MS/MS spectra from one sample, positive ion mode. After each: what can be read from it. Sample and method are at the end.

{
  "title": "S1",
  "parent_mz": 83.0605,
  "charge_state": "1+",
  "ms2": [[55.055,3],[56.050,8,"C3H6N+ (loss of HCN)"],[74.097,1],[83.061,100,"C4H7N2+ precursor"]]
}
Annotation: Ion C4H7N2+, likely [M+H]+ of C4H6N2; structure open. Estimated probability 0.97. RT = 5.6 min.
Ranked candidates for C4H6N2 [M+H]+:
Fomepizole, Cc1cn[nH]c1 11%
4-methylimidazole, Cc1cnc[nH]1 7%
none of these 82%

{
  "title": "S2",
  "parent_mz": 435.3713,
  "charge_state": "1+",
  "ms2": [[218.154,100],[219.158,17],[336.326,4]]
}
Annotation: Unknown. RT = 5.6 min

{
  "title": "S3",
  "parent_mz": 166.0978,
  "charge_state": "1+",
  "ms2": [[83.061,5,"C4H7N2+ (loss of C4H5NO)"],[84.045,6,"C4H6NO+ (loss of C4H6N2)"],[120.081,4],[121.076,4,"C7H9N2+ (loss of CH3NO)"],[124.087,100,"C6H10N3+ (loss of C2H2O)"],[125.071,22,"C6H9N2O+ (loss of C2H3N)"],[125.083,83],[126.067,15,"C5H8N3O+ (loss of C3H4)"],[139.098,6],[148.087,8,"C8H10N3+ (loss of H2O)"],[149.071,26,"C8H9N2O+ (loss of NH3)"],[149.083,5],[150.066,12,"C7H8N3O+ (loss of CH4)"],[166.098,77,"C8H12N3O+ precursor"]]
}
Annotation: Ion formula C8H12N3O+; adduct and structure open. Estimated probability 0.96. RT = 5.7 min

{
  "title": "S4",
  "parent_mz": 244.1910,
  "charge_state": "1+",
  "ms2": [[55.055,29,"C4H7+ (loss of C9H19NO3)"],[57.070,14,"C4H9+ (loss of C9H17NO3)"],[67.055,23,"C5H7+ (loss of C8H19NO3)"],[69.070,36,"C5H9+ (loss of C8H17NO3)"],[71.086,12,"C5H11+ (loss of C8H15NO3)"],[79.054,19,"C6H7+ (loss of C7H19NO3)"],[81.070,68,"C6H9+ (loss of C7H17NO3)"],[83.086,69,"C6H11+ (loss of C7H15NO3)"],[85.065,13,"C5H9O+ (loss of C8H17NO2)"],[93.070,34,"C7H9+ (loss of C6H17NO3)"],[95.086,59,"C7H11+ (loss of C6H15NO3)"],[97.065,17,"C6H9O+ (loss of C7H17NO2)"],[97.101,65,"C7H13+ (loss of C6H13NO3)"],[107.086,38,"C8H11+ (loss of C5H15NO3)"],[111.081,23,"C7H11O+ (loss of C6H15NO2)"],[111.117,12,"C8H15+ (loss of C5H11NO3)"],[121.102,41,"C9H13+ (loss of C4H13NO3)"],[125.097,13,"C8H13O+ (loss of C5H13NO2)"],[133.102,18,"C10H13+ (loss of C3H13NO3)"],[163.148,100,"C12H19+ (loss of CH7NO3)"],[164.152,11],[173.133,20,"C13H17+ (loss of H9NO3)"],[180.175,12,"C12H22N+ (loss of CH2O2 + H2O)"],[181.159,64,"C12H21O+ (loss of CH5NO2)"],[209.154,24,"C13H21O2+ (loss of H2O + NH3)"],[226.180,38,"C13H24NO2+ (loss of H2O)"],[227.164,13,"C13H23O3+ (loss of NH3)"],[244.191,16,"C13H26NO3+ precursor"]]
}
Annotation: Ion C13H26NO3+, likely [M+H]+ of C13H25NO3; structure open. Class: Fatty Acyls. Estimated probability 0.92. RT = 5.7 min.
Ranked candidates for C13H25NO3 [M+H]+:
13-amino-13-oxotridecanoic acid, NC(=O)CCCCCCCCCCCC(=O)O (in silico) 13%
none of these 87%

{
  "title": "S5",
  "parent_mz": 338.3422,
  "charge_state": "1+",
  "ms2": [[55.055,22,"C4H7+"],[57.070,35,"C4H9+"],[58.029,8,"C2H4NO+"],[67.055,16,"C5H7+"],[69.070,38,"C5H9+"],[70.065,39,"C4H8N+"],[71.086,24,"C5H11+"],[81.070,43,"C6H9+"],[83.086,30,"C6H11+"],[84.045,20,"C4H6NO+"],[85.101,16,"C6H13+"],[93.070,13,"C7H9+"],[95.086,49,"C7H11+"],[97.065,9,"C6H9O+"],[97.101,39,"C7H13+"],[100.076,8,"C5H10NO+"],[109.102,27,"C8H13+"],[111.117,15,"C8H15+"],[121.102,17,"C9H13+"],[123.117,9,"C9H15+"],[135.117,19,"C10H15+"],[140.144,8,"C9H18N+ (loss of C13H26O)"],[168.175,100,"C11H22N+ (loss of C11H22O)"],[180.139,20],[198.150,88],[303.305,10,"C22H39+ (loss of H2O + NH3)"],[321.315,16,"C22H41O+ (loss of NH3)"],[338.342,53,"C22H44NO+ precursor"]]
}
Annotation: Ion formula C22H44NO+; adduct and structure open. Estimated probability 0.99. RT = 5.8 min

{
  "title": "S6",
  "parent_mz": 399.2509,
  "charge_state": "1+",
  "ms2": [[55.055,29,"C4H7+"],[57.070,73,"C4H9+ from *CCCC"],[83.086,45,"C6H11+"],[95.086,6,"C7H11+"],[98.984,13,"H4O4P+"],[101.096,44,"C6H13O+ from *CCOCCCC"],[125.000,5,"C2H6O4P+"],[143.011,19,"C2H8O5P+"],[175.015,4,"C6H8O4P+"],[199.074,100,"C6H16O5P+"],[200.077,5],[299.162,30,"C12H28O6P+ from *OP(=O)(OCCOCCCC)OCCOCCCC"],[300.165,5],[399.252,7,"C18H40O7P+ precursor"]]
}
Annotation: C18H39O7P, seen as [M+H]+; assigned to Tri(butoxyethyl)phosphate, CCCCOCCOP(=O)(OCCOCCCC)OCCOCCCC. Estimated probability 0.97. RT = 5.9 min.
Ranked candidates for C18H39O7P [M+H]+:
Tri(butoxyethyl)phosphate, CCCCOCCOP(=O)(OCCOCCCC)OCCOCCCC 97%
none of these 3%

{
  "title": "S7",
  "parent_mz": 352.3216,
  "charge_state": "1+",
  "ms2": [[55.055,6,"C4H7+"],[57.070,6,"C4H9+"],[69.070,12,"C5H9+"],[81.070,8,"C6H9+"],[83.086,13,"C6H11+"],[88.076,100,"C4H10NO+"],[95.086,10,"C7H11+"],[97.101,7,"C7H13+"],[103.076,9,"C5H11O2+"],[109.101,7,"C8H13+"],[352.322,63,"C22H42NO2+ precursor"]]
}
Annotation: Level 3: related to FA 18:1 amide of alanine, with +CH2 -O (-1.9793 Da). So [M+H]+ of C22H41NO2. Treat the relationship as a lead only. RT = 5.9 min

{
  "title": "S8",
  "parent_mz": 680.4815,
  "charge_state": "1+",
  "ms2": [[50.991,6],[57.070,55,"C4H9+"],[58.938,6],[70.007,8],[111.044,7],[225.182,7],[232.021,7],[319.797,8],[327.079,13,"C18H16O4P+"],[373.049,8],[383.142,57,"C22H24O4P+"],[439.203,83,"C26H32O4P+"],[495.266,100,"C30H40O4P+ (loss of C12H27N)"],[496.270,29],[498.457,8],[544.310,7],[544.745,9],[551.330,47,"C34H48O4P+ (loss of C8H19N)"],[552.336,11],[579.802,7],[594.832,8],[602.843,8],[607.392,40,"C38H56O4P+ (loss of C4H11N)"],[608.393,12],[663.451,10]]
}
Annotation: [M+NH4]+ of C42H63O4P: Tris(2,4-di-tert-butylphenyl)phosphate, CC(C)(C)c1ccc(OP(=O)(Oc2ccc(C(C)(C)C)cc2C(C)(C)C)Oc2ccc(C(C)(C)C)cc2C(C)(C)C)c(C(C)(C)C)c1, or an isomer much like it. Estimated probability 0.90. RT = 5.9 min.
Ranked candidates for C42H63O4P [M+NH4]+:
Tris(2,4-di-tert-butylphenyl)phosphate, CC(C)(C)c1ccc(OP(=O)(Oc2ccc(C(C)(C)C)cc2C(C)(C)C)Oc2ccc(C(C)(C)C)cc2C(C)(C)C)c(C(C)(C)C)c1 48%
none of these 52%

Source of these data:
Source: Mus musculus
Instrument: Q Exactive
Material: blood plasma
Time: 10 weeks
Project: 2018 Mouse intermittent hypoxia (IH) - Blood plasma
